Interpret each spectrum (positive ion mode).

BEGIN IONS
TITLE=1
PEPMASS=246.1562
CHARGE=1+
60.055 25
70.065 100 C4H8N+ loss of C5H12N4O3
72.081 6 C4H10N+ loss of C5H10N4O3
84.080 8 C5H10N+ loss of C4H10N4O3
98.060 4 C5H8NO+ loss of C4H12N4O2
112.087 11 C5H10N3+ loss of C4H10N2O3
114.066 4 C4H8N3O+ loss of C5H12N2O2
115.087 5 C5H11N2O+ loss of C4H9N3O2
116.070 6 C5H10NO2+ loss of C4H10N4O
158.093 6
175.119 7 C6H15N4O2+ loss of C3H5NO
186.123 3 C8H16N3O2+ loss of CH4N2O
187.108 4 C8H15N2O3+ loss of CH5N3
246.156 5 precursor
END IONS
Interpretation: Level 3: related to the [M+H]+ ion of 2-(2-amino-5-carbamimidamidopentanamido)-3-methylpentanoic acid, CCC(C)C(NC(=O)C(N)CCCN=C(N)N)C(=O)O, with -C3H6 (-42.0470 Da). Likely C9H19N5O3, observed as [M+H]+. The link is tentative. It comes off at 0.7 min.

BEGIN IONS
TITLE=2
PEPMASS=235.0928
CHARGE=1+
56.049 33 C3H6N+ loss of C5H9NO6
60.044 43 C2H6NO+ loss of C6H9NO5
74.060 62 C3H8NO+ loss of C5H7NO5
82.065 26 C5H8N+ loss of C3H7NO6
84.044 52 C4H6NO+ loss of C4H9NO5
84.081 46 C5H10N+ loss of C3H5NO6
88.039 32 C3H6NO2+ loss of C5H9NO4
102.055 25 C4H8NO2+ loss of C4H7NO4
109.028 23 C6H5O2+ loss of C2H10N2O4
119.013 26
128.070 100 C6H10NO2+ loss of C2H5NO4
129.074 36
130.050 30 C5H8NO3+ loss of C3H7NO3
130.075 74
END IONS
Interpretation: C8H15N2O6+; most likely C8H14N2O6 as [M+H]+. No structure assigned. Class: Carboxylic acids and derivatives. It comes off at 0.8 min.

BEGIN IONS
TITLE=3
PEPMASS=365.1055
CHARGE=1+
69.034 3
70.065 4
81.033 4
84.044 8
84.081 8
88.039 4
128.070 25
130.050 4
156.065 5
185.042 8 C6H10NaO5+ loss of C6H12O6
203.030 3
203.053 100 C6H12NaO6+ loss of C6H10O5
203.075 3
365.105 70 precursor
END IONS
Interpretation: C12H22NaO11+; most likely C12H22O11 as [M+Na]+. No structure assigned. It comes off at 0.8 min.

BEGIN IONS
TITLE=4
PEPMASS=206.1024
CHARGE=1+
58.065 45 C3H8N+ loss of C5H8O5
59.073 27
60.081 100 C3H10N+ loss of C5H6O5
68.049 51 C4H6N+ loss of C4H10O5
84.044 39 C4H6NO+ loss of C4H10O4
96.044 29 C5H6NO+ loss of C3H10O4
100.076 16 C5H10NO+ loss of C3H6O4
101.023 37 C4H5O3+ loss of C4H11NO2
102.091 13 C5H12NO+ loss of C3H4O4
114.055 47 C5H8NO2+ loss of C3H8O3
118.086 47 C5H12NO2+ loss of C3H4O3
142.050 25 C6H8NO3+ loss of C2H8O2
147.048 14
206.103 18 precursor
END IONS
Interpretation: Composition C8H16NO5+; not identified further. It comes off at 0.8 min.

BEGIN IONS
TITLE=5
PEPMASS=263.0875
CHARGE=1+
56.049 30 C3H6N+
70.029 18 C3H4NO+ loss of C6H11NO6
70.065 86 C4H8N+ loss of C5H7NO7
84.044 82 C4H6NO+ loss of C5H9NO6
84.081 16 C5H10N+ loss of C4H5NO7
86.060 53 C4H8NO+ loss of C5H7NO6
88.039 52 C3H6NO2+ loss of C6H9NO5
98.060 13 C5H8NO+ loss of C4H7NO6
100.039 15 C4H6NO2+ loss of C5H9NO5
114.055 13 C5H8NO2+ loss of C4H7NO5
116.071 12 C5H10NO2+ loss of C4H5NO5
128.071 15 C6H10NO2+ loss of C3H5NO5
130.050 100 C5H8NO3+ loss of C4H7NO4
158.081 14 C7H12NO3+ loss of C2H3NO4
END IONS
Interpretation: C9H15N2O7+; most likely C9H14N2O7 as [M+H]+. No structure assigned. It comes off at 0.9 min.

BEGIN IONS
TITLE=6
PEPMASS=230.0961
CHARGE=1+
58.065 2
60.081 22 C3H10N+ loss of C6H6N2O2S
68.049 4 C4H6N+ loss of C5H10N2O2S
69.057 5
72.081 2
100.021 5 C4H6NS+ loss of C5H10N2O2
100.076 100 C5H10NO+ loss of C4H6N2OS
114.091 8 C6H12NO+ loss of C3H4N2OS
127.032 49 C5H7N2S+ loss of C4H9NO2
186.106 6 C8H16N3S+ loss of CO2
END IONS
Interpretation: Composition C9H16N3O2S+; not identified further. Class: Carboxylic acids and derivatives. It comes off at 0.9 min.

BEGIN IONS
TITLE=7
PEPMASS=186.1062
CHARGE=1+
60.081 46 C3H10N+ loss of C5H6N2S
68.049 15 C4H6N+ loss of C4H10N2S
69.057 15
84.044 13
86.006 5 C3H4NS+ loss of C5H12N2
96.044 6
98.060 4
100.021 10 C4H6NS+ loss of C4H10N2
112.075 4
126.055 5
127.032 100 C5H7N2S+ loss of C3H9N
138.055 8
140.070 4
186.106 19 precursor
END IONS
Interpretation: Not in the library, but it fragments like Ergothioneine (C[N+](C)(C)C(Cc1c[nH]c(=S)[nH]1)C(=O)[O-]) offset by -43.9898 = -CO2. So [M+H]+ of C8H15N3S. The link is tentative. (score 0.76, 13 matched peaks). It comes off at 0.9 min.

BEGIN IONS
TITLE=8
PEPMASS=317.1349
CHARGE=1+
70.065 5 C4H8N+
84.044 28 C4H6NO+
84.081 93 C5H10N+
114.055 15 C5H8NO2+
126.091 100 C7H12NO+ loss of C6H9NO6
128.071 3
129.066 4
129.102 7 C6H13N2O+ loss of C7H8O6
130.050 2
130.086 4
142.050 14 C6H8NO3+ loss of C7H13NO4
143.118 2
189.123 20 C8H17N2O3+ loss of C5H4O4
255.134 7 C12H19N2O4+ loss of CH2O3
END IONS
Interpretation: C13H21N2O7+; most likely C13H20N2O7 as [M+H]+. No structure assigned. It comes off at 0.9 min.

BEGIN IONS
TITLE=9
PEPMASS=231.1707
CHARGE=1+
57.045 8 C2H5N2+ loss of C9H18O3
70.065 100 C4H8N+ loss of C7H15NO3
71.049 10 C4H7O+ loss of C7H16N2O2
72.081 11 C4H10N+ loss of C7H13NO3
74.071 7
84.081 13 C5H10N+ loss of C6H13NO3
88.039 15 C3H6NO2+ loss of C8H17NO
100.076 91 C5H10NO+ loss of C6H13NO2
101.079 64
114.091 24 C6H12NO+ loss of C5H11NO2
115.087 31 C5H11N2O+ loss of C6H12O2
116.071 49 C5H10NO2+ loss of C6H13NO
157.097 9 C7H13N2O2+ loss of C4H10O
158.081 24 C7H12NO3+ loss of C4H11N
END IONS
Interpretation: C11H23N2O3+; most likely C11H22N2O3 as [M+H]+. No structure assigned. Class: Carboxylic acids and derivatives. It comes off at 0.9 min.

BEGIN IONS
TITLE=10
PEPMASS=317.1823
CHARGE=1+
70.065 6 C4H8N+
84.044 25 C4H6NO+
84.081 100 C5H10N+
100.075 3
114.055 15 C5H8NO2+
126.091 95 C7H12NO+ loss of C6H13N3O4
128.070 5 C6H10NO2+ loss of C7H15N3O3
129.066 3
129.102 8 C6H13N2O+ loss of C7H12N2O4
130.086 5 C6H12NO2+ loss of C7H13N3O3
142.050 15 C6H8NO3+ loss of C7H17N3O2
142.123 7 C8H16NO+ loss of C5H9N3O4
189.123 17 C8H17N2O3+ loss of C5H8N2O2
255.134 5 C12H19N2O4+ loss of CH6N2O
END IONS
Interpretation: C13H25N4O5+; most likely C13H24N4O5 as [M+H]+. No structure assigned. Class: Carboxylic acids and derivatives. It comes off at 0.9 min.

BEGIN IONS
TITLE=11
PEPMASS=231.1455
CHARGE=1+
57.044 8 C2H5N2+ loss of C7H14N2O3
70.065 100 C4H8N+ loss of C5H11N3O3
71.049 10 C4H7O+ loss of C5H12N4O2
72.080 12 C4H10N+ loss of C5H9N3O3
84.044 9 C4H6NO+ loss of C5H13N3O2
84.080 11 C5H10N+ loss of C4H9N3O3
88.039 16 C3H6NO2+ loss of C6H13N3O
100.075 69 C5H10NO+ loss of C4H9N3O2
101.079 49
114.091 24 C6H12NO+ loss of C3H7N3O2
115.086 32 C5H11N2O+ loss of C4H8N2O2
116.070 44 C5H10NO2+ loss of C4H9N3O
157.097 9 C7H13N2O2+ loss of C2H6N2O
158.081 21 C7H12NO3+ loss of C2H7N3
END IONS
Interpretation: C9H19N4O3+; most likely C9H18N4O3 as [M+H]+. No structure assigned. Class: Carboxylic acids and derivatives. It comes off at 0.9 min.

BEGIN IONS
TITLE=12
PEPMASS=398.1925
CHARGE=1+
84.081 19 C5H10N+
86.096 11 C5H12N+
97.076 26 C5H9N2+
110.096 10 C7H12N+
112.076 17 C6H10NO+
130.086 6 C6H12NO2+
181.061 12 C8H9N2O3+
224.176 6 C12H22N3O+ loss of C6H6O6
227.103 58 C10H15N2O4+ loss of C8H13NO3
268.166 18 C13H22N3O3+ loss of C5H6O4
311.161 7 C15H23N2O5+ loss of C3H5NO2
338.171 11 C16H24N3O5+ loss of C2H4O2
356.182 18 C16H26N3O6+ loss of C2H2O
398.193 100 precursor
END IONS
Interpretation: C18H28N3O7+; most likely C18H27N3O7 as [M+H]+. No structure assigned. It comes off at 0.9 min.

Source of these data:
Organism or sample type: Amycolatopsis japonicum
Mass spectrometer: Orbitrap ID-X
Preparation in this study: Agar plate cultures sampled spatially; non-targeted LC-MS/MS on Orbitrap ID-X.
Setting: agar plate
Genotype: EDDS gene deletion mutant
Project: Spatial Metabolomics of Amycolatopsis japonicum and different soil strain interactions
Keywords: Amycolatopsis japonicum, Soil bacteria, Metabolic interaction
